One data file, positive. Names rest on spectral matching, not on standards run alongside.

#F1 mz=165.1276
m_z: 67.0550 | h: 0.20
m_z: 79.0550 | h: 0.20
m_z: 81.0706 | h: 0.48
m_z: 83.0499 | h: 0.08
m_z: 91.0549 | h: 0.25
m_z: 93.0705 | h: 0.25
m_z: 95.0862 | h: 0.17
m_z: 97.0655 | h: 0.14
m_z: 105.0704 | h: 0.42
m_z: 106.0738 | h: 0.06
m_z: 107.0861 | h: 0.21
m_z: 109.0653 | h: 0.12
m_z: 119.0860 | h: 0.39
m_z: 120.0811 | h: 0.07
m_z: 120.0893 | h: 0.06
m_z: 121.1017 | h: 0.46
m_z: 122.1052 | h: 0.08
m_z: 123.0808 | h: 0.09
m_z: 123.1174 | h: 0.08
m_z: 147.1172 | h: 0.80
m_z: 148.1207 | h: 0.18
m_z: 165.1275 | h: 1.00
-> Ion formula C11H17O+; adduct and structure open. Likely class: Organooxygen compounds. (p = 1.00). Elutes at 14.5 min.
Annotated peaks: 165.1275 C11H17O+ (precursor) | 147.1172 C11H15+ (H2O lost) | 123.1174 C9H15+ (C2H2O lost) | 123.0808 C8H11O+ (C3H6 lost) | 121.1017 C9H13+ (C2H4O lost) | 119.0860 C9H11+ (C2H6O lost) | 109.0653 C7H9O+ (C4H8 lost) | 107.0861 C8H11+ (C3H6O lost) | 105.0704 C8H9+ (C3H8O lost) | 97.0655 C6H9O+ (C5H8 lost) | 95.0862 C7H11+ (C4H6O lost) | 93.0705 C7H9+ (C4H8O lost) | 91.0549 C7H7+ (C4H10O lost) | 83.0499 C5H7O+ (C6H10 lost) | 81.0706 C6H9+ (C5H8O lost) | 79.0550 C6H7+ (C5H10O lost) | 67.0550 C5H7+ (C6H10O lost)

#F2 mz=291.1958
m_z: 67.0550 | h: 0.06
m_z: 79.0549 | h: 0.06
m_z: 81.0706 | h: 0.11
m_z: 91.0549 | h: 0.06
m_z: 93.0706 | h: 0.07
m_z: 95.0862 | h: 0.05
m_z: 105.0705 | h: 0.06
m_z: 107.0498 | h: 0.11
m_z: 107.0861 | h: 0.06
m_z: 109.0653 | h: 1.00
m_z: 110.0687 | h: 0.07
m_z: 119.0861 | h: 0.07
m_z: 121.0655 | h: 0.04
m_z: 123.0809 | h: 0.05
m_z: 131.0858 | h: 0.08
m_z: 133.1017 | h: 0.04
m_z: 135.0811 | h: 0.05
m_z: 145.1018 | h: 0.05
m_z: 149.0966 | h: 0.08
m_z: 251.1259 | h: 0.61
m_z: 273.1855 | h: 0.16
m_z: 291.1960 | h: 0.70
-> Ion formula C18H27O3+; adduct and structure open. (p = 1.00). Elutes at 14.5 min.
Annotated peaks: 291.1960 C18H27O3+ (precursor) | 273.1855 C18H25O2+ (H2O lost) | 149.0966 C10H13O+ | 145.1018 C11H13+ | 135.0811 C9H11O+ | 133.1017 C10H13+ | 131.0858 C10H11+ | 123.0809 C8H11O+ | 121.0655 C8H9O+ | 119.0861 C9H11+ | 109.0653 C7H9O+ | 107.0861 C8H11+ | 107.0498 C7H7O+ | 105.0705 C8H9+ | 95.0862 C7H11+ | 93.0706 C7H9+ | 91.0549 C7H7+ | 81.0706 C6H9+ | 79.0549 C6H7+ | 67.0550 C5H7+

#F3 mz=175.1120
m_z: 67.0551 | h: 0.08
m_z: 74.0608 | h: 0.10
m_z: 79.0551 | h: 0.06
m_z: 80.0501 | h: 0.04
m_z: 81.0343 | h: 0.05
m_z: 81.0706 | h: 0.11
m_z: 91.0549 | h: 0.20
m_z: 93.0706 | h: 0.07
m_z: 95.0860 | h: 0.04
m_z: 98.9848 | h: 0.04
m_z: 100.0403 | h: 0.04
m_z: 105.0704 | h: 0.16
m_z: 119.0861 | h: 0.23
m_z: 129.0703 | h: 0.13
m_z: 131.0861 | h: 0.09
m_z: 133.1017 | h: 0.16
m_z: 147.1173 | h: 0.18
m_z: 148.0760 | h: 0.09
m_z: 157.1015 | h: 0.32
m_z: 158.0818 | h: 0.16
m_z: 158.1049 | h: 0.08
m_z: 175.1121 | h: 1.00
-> Ion formula C12H15O+; adduct and structure open. (p = 1.00). Elutes at 14.5 min.
Annotated peaks: 175.1121 C12H15O+ (precursor) | 157.1015 C12H13+ (H2O lost) | 147.1173 C11H15+ (CO lost) | 133.1017 C10H13+ (C2H2O lost) | 131.0861 C10H11+ (C2H4O lost) | 129.0703 C10H9+ (C2H6O lost) | 119.0861 C9H11+ (C3H4O lost) | 105.0704 C8H9+ (C4H6O lost) | 95.0860 C7H11+ (C5H4O lost) | 93.0706 C7H9+ (C5H6O lost) | 91.0549 C7H7+ (C5H8O lost) | 81.0706 C6H9+ (C6H6O lost) | 81.0343 C5H5O+ (C7H10 lost) | 79.0551 C6H7+ (C6H8O lost) | 67.0551 C5H7+

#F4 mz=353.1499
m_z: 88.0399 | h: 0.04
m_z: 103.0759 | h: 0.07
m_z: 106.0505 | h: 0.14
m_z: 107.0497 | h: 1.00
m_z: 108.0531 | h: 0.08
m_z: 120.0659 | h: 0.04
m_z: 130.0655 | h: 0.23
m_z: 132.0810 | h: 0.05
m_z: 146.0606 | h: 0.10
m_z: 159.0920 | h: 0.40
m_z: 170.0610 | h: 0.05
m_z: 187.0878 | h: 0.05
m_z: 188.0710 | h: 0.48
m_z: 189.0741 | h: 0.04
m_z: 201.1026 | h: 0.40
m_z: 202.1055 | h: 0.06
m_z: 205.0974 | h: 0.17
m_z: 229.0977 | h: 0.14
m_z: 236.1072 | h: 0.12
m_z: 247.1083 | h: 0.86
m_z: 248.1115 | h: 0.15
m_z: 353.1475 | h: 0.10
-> Ion C20H21N2O4+, likely [M+H]+ of C20H20N2O4; structure open. (p = 0.95). Elutes at 14.6 min.
Annotated peaks: 353.1475 C20H21N2O4+ (precursor) | 247.1083 C13H15N2O3+ | 236.1072 C16H14NO+ | 229.0977 C13H13N2O2+ | 205.0974 C11H13N2O2+ | 201.1026 C12H13N2O+ | 188.0710 C11H10NO2+ | 187.0878 C11H11N2O+ | 170.0610 C11H8NO+ | 159.0920 C10H11N2+ | 146.0606 C9H8NO+ | 132.0810 C9H10N+ | 130.0655 C9H8N+ | 120.0659 C4H10NO3+ | 107.0497 C7H7O+ | 106.0505 C3H8NO3+ | 103.0759 C5H11O2+ | 88.0399 C3H6NO2+

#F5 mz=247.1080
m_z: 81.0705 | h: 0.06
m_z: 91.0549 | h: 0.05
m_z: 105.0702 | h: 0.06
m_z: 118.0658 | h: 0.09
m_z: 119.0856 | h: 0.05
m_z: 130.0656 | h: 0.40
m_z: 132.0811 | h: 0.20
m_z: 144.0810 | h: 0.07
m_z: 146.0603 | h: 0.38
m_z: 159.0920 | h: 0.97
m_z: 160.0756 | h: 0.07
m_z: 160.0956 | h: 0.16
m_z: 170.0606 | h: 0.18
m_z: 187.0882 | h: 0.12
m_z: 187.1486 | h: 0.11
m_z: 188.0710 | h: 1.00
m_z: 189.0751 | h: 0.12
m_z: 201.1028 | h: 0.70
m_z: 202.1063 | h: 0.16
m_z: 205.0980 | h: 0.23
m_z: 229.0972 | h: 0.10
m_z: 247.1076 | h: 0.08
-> Level 3: C13H14N2O3 | [M+H]+ | N-Acetyltryptophan or isomer | CC(=O)NC(Cc1c[nH]c2ccccc12)C(=O)O. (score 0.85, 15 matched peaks) Co-elutes with F4, which gives this ion as a fragment: possibly formed in the source. Elutes at 14.6 min.
Annotated peaks: 247.1076 C13H15N2O3+ (precursor) | 205.0980 C11H13N2O2+ (C2H2O lost) | 201.1028 C12H13N2O+ (CH2O2 lost) | 188.0710 C11H10NO2+ (C2H5NO lost) | 187.0882 C11H11N2O+ (C2H4O2 lost) | 170.0606 C11H8NO+ (C2H7NO2 lost) | 160.0756 C10H10NO+ (C3H5NO2 lost) | 159.0920 C10H11N2+ (C3H4O3 lost) | 146.0603 C9H8NO+ | 144.0810 C10H10N+ | 132.0811 C9H10N+ | 130.0656 C9H8N+ | 118.0658 C8H8N+

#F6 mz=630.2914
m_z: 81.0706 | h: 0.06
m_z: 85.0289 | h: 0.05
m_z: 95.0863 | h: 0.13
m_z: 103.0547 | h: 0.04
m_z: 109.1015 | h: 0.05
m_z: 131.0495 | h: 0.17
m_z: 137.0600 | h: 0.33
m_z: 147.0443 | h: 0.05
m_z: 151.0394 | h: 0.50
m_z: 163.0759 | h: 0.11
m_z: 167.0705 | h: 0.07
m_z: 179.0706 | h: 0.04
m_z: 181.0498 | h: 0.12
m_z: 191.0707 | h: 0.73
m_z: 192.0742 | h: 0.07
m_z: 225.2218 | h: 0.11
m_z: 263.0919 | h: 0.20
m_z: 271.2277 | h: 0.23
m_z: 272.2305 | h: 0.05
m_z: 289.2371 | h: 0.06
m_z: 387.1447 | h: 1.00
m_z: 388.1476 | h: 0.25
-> Ion C33H44NO11+, likely [M+NH4]+ of C33H40O11; structure open. (p = 0.93). Elutes at 14.6 min.
Annotated peaks: 387.1447 C21H23O7+ | 271.2277 C16H31O3+ | 263.0919 C14H15O5+ | 225.2218 C15H29O+ | 191.0707 C11H11O3+ | 181.0498 C9H9O4+ | 179.0706 C10H11O3+ | 167.0705 C9H11O3+ | 163.0759 C10H11O2+ | 151.0394 C8H7O3+ | 147.0443 C9H7O2+ | 137.0600 C8H9O2+ | 131.0495 C9H7O+ | 109.1015 C8H13+ | 103.0547 C8H7+ | 95.0863 C7H11+ | 85.0289 C4H5O2+ | 81.0706 C6H9+

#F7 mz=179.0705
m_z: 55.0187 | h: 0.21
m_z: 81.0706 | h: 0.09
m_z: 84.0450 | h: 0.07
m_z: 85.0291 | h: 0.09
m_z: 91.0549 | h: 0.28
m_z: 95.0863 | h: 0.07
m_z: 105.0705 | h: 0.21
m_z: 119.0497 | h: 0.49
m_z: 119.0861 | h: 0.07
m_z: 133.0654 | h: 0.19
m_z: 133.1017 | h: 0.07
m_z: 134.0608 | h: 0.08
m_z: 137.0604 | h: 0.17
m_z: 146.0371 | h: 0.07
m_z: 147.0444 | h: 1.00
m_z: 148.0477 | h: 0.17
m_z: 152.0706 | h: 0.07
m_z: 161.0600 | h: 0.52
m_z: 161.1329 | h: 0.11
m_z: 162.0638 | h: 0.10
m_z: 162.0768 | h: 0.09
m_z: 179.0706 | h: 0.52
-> Formula C10H10O3, ion [M+H]+. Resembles Coniferyl aldehyde (COc1cc(C=CC=O)ccc1O) but not peak for peak; possibly an isomer. Elutes at 14.6 min.
Annotated peaks: 179.0706 C10H11O3+ (precursor) | 161.0600 C10H9O2+ (H2O lost) | 147.0444 C9H7O2+ (CH4O lost) | 137.0604 C8H9O2+ (C2H2O lost) | 133.0654 C9H9O+ (CH2O2 lost) | 119.0497 C8H7O+ (C2H4O2 lost) | 105.0705 C8H9+ (C2H2O3 lost) | 95.0863 C7H11+ (C3O3 lost) | 91.0549 C7H7+ (C3H4O3 lost) | 85.0291 C4H5O2+ (C6H6O lost) | 55.0187 C3H3O+

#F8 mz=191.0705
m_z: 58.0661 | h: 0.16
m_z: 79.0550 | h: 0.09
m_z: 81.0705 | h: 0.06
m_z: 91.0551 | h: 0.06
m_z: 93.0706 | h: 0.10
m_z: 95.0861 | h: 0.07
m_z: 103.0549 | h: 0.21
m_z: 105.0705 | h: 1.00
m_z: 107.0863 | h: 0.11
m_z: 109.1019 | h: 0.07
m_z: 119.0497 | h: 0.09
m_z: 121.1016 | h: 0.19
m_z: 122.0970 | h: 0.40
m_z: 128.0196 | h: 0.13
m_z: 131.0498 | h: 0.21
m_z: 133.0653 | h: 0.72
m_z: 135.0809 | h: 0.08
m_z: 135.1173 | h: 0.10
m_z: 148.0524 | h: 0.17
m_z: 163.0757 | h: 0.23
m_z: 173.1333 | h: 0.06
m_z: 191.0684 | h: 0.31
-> Ion formula C11H11O3+; adduct and structure open. (p = 1.00). Elutes at 14.6 min.
Annotated peaks: 163.0757 C10H11O2+ (CO lost) | 148.0524 C9H8O2+• | 135.0809 C9H11O+ (C2O2 lost) | 133.0653 C9H9O+ (C2H2O2 lost) | 131.0498 C9H7O+ (C2H4O2 lost) | 119.0497 C8H7O+ (C3H4O2 lost) | 107.0863 C8H11+ (C3O3 lost) | 105.0705 C8H9+ (C3H2O3 lost) | 103.0549 C8H7+ (C3H4O3 lost) | 93.0706 C7H9+ (C4H2O3 lost) | 91.0551 C7H7+ | 79.0550 C6H7+

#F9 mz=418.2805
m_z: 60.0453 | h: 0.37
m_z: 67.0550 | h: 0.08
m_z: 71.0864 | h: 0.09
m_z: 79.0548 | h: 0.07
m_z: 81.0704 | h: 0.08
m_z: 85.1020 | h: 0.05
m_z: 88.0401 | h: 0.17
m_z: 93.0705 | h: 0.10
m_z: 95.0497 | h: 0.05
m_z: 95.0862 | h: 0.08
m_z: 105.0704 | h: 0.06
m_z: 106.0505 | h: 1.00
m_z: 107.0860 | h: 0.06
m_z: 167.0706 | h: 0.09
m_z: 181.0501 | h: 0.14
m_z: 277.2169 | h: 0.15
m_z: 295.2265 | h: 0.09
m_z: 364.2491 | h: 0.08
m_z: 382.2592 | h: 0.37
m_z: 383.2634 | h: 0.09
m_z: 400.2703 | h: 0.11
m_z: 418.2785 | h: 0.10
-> Ion C21H40NO7+, likely [M+H]+ of C21H39NO7; structure open. Likely class: Carboxylic acids and derivatives. (p = 0.98). Elutes at 14.7 min.
Annotated peaks: 418.2785 C21H40NO7+ (precursor) | 400.2703 C21H38NO6+ (H2O lost) | 364.2491 C21H34NO4+ (3 H2O lost) | 277.2169 C18H29O2+ | 181.0501 C9H9O4+ | 167.0706 C9H11O3+ | 107.0860 C8H11+ | 106.0505 C3H8NO3+ | 105.0704 C8H9+ | 95.0862 C7H11+ | 95.0497 C6H7O+ | 93.0705 C7H9+ | 88.0401 C3H6NO2+ | 85.1020 C6H13+ | 81.0704 C6H9+ | 79.0548 C6H7+ | 71.0864 C5H11+ | 67.0550 C5H7+ | 60.0453 C2H6NO+

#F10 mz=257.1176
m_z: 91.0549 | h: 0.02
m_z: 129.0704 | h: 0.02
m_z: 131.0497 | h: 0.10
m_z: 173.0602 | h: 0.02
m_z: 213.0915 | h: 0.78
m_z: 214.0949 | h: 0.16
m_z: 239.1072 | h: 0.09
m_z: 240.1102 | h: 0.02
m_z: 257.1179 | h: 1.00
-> Ion formula C16H17O3+; adduct and structure open. (p = 1.00). Elutes at 14.7 min.
Annotated peaks: 257.1179 C16H17O3+ (precursor) | 239.1072 C16H15O2+ (H2O lost) | 213.0915 C14H13O2+ (C2H4O lost) | 131.0497 C9H7O+

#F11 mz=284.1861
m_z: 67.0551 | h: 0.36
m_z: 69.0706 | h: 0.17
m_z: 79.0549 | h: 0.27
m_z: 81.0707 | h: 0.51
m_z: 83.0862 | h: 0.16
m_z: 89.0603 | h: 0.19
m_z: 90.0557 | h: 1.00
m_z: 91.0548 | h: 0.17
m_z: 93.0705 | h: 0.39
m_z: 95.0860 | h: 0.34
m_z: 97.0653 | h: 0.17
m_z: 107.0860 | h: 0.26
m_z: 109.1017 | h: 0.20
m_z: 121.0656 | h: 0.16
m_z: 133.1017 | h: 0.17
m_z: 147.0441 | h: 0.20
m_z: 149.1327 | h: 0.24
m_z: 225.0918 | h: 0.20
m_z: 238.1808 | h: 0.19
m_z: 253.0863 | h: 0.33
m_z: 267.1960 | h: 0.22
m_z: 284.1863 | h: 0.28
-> Ion formula C15H26NO4+; adduct and structure open. (p = 1.00). Elutes at 14.7 min.
Annotated peaks: 284.1863 C15H26NO4+ (precursor) | 238.1808 C14H24NO2+ (CH2O2 lost) | 149.1327 C11H17+ | 147.0441 C9H7O2+ | 133.1017 C10H13+ | 121.0656 C8H9O+ | 109.1017 C8H13+ | 107.0860 C8H11+ | 97.0653 C6H9O+ | 95.0860 C7H11+ | 93.0705 C7H9+ | 91.0548 C7H7+ | 90.0557 C3H8NO2+ | 83.0862 C6H11+ | 81.0707 C6H9+ | 79.0549 C6H7+ | 69.0706 C5H9+ | 67.0551 C5H7+

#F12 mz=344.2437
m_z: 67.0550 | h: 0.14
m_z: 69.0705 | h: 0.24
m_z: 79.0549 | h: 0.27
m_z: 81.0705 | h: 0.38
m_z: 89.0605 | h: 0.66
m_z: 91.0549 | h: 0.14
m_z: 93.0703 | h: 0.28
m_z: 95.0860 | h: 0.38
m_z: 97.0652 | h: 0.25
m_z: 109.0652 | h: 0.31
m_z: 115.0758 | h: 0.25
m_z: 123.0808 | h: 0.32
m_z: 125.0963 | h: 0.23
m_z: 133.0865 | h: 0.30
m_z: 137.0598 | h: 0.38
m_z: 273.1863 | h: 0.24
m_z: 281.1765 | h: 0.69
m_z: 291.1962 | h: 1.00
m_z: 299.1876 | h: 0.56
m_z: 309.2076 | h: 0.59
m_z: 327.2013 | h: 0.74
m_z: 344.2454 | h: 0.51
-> Ion C18H34NO5+, likely [M+NH4]+ of C18H30O5; structure open. (p = 0.94). Elutes at 14.7 min.
Annotated peaks: 344.2454 C18H34NO5+ (precursor) | 309.2076 C18H29O4+ (H2O + NH3 lost) | 299.1876 C16H27O5+ (C2H7N lost) | 291.1962 C18H27O3+ (2 H2O + NH3 lost) | 281.1765 C16H25O4+ (C2H9NO lost) | 273.1863 C18H25O2+ (H9NO3 lost) | 137.0598 C8H9O2+ | 125.0963 C8H13O+ | 123.0808 C8H11O+ | 115.0758 C6H11O2+ | 109.0652 C7H9O+ | 97.0652 C6H9O+ | 95.0860 C7H11+ | 93.0703 C7H9+ | 91.0549 C7H7+ | 81.0705 C6H9+ | 79.0549 C6H7+ | 69.0705 C5H9+ | 67.0550 C5H7+

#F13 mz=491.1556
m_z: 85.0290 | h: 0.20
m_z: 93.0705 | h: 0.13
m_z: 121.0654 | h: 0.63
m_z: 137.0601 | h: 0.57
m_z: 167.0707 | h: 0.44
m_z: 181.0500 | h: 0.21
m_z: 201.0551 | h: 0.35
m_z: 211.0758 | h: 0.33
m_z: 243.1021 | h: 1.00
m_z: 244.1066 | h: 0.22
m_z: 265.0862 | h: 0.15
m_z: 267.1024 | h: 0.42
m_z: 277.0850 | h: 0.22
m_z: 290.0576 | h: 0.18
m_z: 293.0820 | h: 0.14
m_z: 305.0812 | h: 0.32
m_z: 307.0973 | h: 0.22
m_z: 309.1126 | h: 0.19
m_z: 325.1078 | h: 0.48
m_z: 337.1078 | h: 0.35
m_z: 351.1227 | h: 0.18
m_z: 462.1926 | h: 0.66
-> Ion C24H27O11+, likely [M+H]+ of C24H26O11; structure open. (p = 0.92). Elutes at 14.8 min.
Annotated peaks: 337.1078 C20H17O5+ | 325.1078 C19H17O5+ | 307.0973 C19H15O4+ | 293.0820 C18H13O4+ | 267.1024 C17H15O3+ | 243.1021 C15H15O3+ | 211.0758 C14H11O2+ | 201.0551 C12H9O3+ | 181.0500 C9H9O4+ | 167.0707 C9H11O3+ | 137.0601 C8H9O2+ | 121.0654 C8H9O+ | 93.0705 C7H9+ | 85.0290 C4H5O2+

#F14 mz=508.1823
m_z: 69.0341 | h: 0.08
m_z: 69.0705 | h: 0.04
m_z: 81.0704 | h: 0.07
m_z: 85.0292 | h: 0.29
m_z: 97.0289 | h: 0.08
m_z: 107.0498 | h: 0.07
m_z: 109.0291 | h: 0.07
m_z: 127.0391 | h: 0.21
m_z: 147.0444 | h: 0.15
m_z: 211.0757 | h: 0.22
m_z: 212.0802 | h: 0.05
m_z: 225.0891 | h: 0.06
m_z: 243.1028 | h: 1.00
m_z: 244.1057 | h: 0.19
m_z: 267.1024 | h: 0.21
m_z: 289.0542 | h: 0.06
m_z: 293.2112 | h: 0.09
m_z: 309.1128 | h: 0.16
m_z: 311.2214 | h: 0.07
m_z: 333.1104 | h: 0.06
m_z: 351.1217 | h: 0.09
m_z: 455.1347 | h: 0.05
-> Ion C24H30NO11+, likely [M+NH4]+ of C24H26O11; structure open. (p = 0.96). Elutes at 14.8 min.
Annotated peaks: 455.1347 C24H23O9+ (2 H2O + NH3 lost) | 309.1128 C19H17O4+ | 267.1024 C17H15O3+ | 243.1028 C15H15O3+ | 211.0757 C14H11O2+ | 147.0444 C9H7O2+ | 127.0391 C6H7O3+ | 109.0291 C6H5O2+ | 107.0498 C7H7O+ | 97.0289 C5H5O2+ | 85.0292 C4H5O2+ | 81.0704 C6H9+ | 69.0705 C5H9+ | 69.0341 C4H5O+

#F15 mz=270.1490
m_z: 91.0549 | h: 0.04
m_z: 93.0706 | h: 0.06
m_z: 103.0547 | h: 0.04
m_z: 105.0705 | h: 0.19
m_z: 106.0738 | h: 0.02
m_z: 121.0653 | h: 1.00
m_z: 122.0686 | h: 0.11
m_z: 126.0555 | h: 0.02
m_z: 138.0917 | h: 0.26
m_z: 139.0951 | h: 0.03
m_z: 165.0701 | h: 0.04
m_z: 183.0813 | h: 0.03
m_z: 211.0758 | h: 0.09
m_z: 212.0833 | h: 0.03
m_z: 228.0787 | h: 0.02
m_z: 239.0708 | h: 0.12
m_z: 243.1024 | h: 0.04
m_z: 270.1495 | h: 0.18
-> [M+H]+ of FA 9:4 amide of tyramine, C17H19NO2; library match, given at the level the spectrum supports. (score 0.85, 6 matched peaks). Elutes at 14.8 min.
Annotated peaks: 270.1495 C17H20NO2+ (precursor) | 138.0917 C8H12NO+ | 121.0653 C8H9O+ | 105.0705 C8H9+ | 103.0547 C8H7+ | 93.0706 C7H9+ | 91.0549 C7H7+

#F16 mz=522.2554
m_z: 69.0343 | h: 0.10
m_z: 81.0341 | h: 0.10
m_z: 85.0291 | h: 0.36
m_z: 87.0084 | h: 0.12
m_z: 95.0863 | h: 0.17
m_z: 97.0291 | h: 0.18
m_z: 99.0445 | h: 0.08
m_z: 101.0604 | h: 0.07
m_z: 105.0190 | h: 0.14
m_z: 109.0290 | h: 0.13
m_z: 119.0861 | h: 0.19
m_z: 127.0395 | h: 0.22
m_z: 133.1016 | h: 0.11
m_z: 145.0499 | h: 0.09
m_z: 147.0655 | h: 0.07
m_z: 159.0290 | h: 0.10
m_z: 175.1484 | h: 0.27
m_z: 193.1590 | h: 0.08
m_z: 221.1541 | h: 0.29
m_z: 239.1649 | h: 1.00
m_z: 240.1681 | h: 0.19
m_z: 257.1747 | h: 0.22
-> Ion C23H40NO12+, likely [M+NH4]+ of C23H36O12; structure open. (p = 0.99). Elutes at 14.8 min.
Annotated peaks: 239.1649 C14H23O3+ | 221.1541 C14H21O2+ | 193.1590 C13H21O+ | 175.1484 C13H19+ | 159.0290 C6H7O5+ | 147.0655 C6H11O4+ | 145.0499 C6H9O4+ | 133.1016 C10H13+ | 127.0395 C6H7O3+ | 119.0861 C9H11+ | 109.0290 C6H5O2+ | 105.0190 C3H5O4+ | 101.0604 C5H9O2+ | 99.0445 C5H7O2+ | 97.0291 C5H5O2+ | 95.0863 C7H11+ | 87.0084 C3H3O3+ | 85.0291 C4H5O2+ | 81.0341 C5H5O+ | 69.0343 C4H5O+

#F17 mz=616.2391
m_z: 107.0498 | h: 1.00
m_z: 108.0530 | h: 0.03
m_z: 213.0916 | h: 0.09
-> No annotation. Elutes at 14.8 min.

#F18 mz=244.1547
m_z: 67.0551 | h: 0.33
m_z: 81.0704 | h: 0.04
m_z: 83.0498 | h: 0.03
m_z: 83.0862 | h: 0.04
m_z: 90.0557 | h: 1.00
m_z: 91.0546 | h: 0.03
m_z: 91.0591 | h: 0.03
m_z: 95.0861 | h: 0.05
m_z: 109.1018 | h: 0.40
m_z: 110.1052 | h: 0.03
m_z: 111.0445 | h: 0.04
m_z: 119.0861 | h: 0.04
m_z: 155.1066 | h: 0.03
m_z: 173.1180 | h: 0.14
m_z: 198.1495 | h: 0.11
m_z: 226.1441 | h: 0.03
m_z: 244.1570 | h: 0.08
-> Ion formula C12H22NO4+; adduct and structure open. (p = 1.00). Elutes at 14.8 min.
Annotated peaks: 244.1570 C12H22NO4+ (precursor) | 198.1495 C11H20NO2+ (CH2O2 lost) | 173.1180 C9H17O3+ (C3H5NO lost) | 109.1018 C8H13+ | 95.0861 C7H11+ | 90.0557 C3H8NO2+ | 83.0862 C6H11+ | 81.0704 C6H9+ | 67.0551 C5H7+

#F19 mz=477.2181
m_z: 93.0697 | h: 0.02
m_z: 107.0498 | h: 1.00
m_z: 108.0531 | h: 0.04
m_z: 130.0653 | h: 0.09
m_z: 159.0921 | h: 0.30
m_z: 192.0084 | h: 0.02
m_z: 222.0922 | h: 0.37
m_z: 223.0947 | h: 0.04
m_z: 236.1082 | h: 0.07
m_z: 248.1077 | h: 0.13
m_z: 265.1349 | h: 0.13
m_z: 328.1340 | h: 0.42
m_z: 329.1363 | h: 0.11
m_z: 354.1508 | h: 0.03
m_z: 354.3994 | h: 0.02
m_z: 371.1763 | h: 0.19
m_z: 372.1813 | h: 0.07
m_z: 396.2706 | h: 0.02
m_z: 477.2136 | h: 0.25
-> Ion C31H29N2O3+, likely [M+H]+ of C31H28N2O3; structure open. (p = 0.91). Elutes at 14.8 min.
Annotated peaks: 371.1763 C24H23N2O2+ | 328.1340 C22H18NO2+ | 265.1349 C17H17N2O+ | 248.1077 C17H14NO+ | 236.1082 C16H14NO+ | 222.0922 C15H12NO+ | 159.0921 C10H11N2+ | 130.0653 C9H8N+ | 107.0498 C7H7O+

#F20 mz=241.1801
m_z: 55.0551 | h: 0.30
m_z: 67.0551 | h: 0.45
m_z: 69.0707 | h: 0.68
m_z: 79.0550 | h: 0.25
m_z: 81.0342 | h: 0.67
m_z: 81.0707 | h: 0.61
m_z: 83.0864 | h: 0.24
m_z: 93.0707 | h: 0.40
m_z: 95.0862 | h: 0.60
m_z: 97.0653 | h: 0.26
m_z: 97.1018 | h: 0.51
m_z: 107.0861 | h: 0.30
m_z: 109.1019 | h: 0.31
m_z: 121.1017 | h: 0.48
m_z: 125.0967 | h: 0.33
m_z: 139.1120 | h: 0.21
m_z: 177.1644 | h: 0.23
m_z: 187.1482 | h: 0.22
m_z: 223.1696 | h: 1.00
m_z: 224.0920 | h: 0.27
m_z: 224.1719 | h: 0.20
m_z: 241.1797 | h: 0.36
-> Ion formula C14H25O3+; adduct and structure open. (p = 0.99). Elutes at 14.9 min.
Annotated peaks: 241.1797 C14H25O3+ (precursor) | 223.1696 C14H23O2+ (H2O lost) | 187.1482 C14H19+ (3 H2O lost) | 177.1644 C13H21+ (CH2O2 + H2O lost) | 139.1120 C9H15O+ | 125.0967 C8H13O+ | 121.1017 C9H13+ | 109.1019 C8H13+ | 107.0861 C8H11+ | 97.1018 C7H13+ | 97.0653 C6H9O+ | 95.0862 C7H11+ | 93.0707 C7H9+ | 83.0864 C6H11+ | 81.0707 C6H9+ | 81.0342 C5H5O+ | 79.0550 C6H7+ | 69.0707 C5H9+ | 67.0551 C5H7+ | 55.0551 C4H7+

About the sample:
Organism: Cyrtopodium glutiniferum
Acquired on: Q Exactive Plus
Study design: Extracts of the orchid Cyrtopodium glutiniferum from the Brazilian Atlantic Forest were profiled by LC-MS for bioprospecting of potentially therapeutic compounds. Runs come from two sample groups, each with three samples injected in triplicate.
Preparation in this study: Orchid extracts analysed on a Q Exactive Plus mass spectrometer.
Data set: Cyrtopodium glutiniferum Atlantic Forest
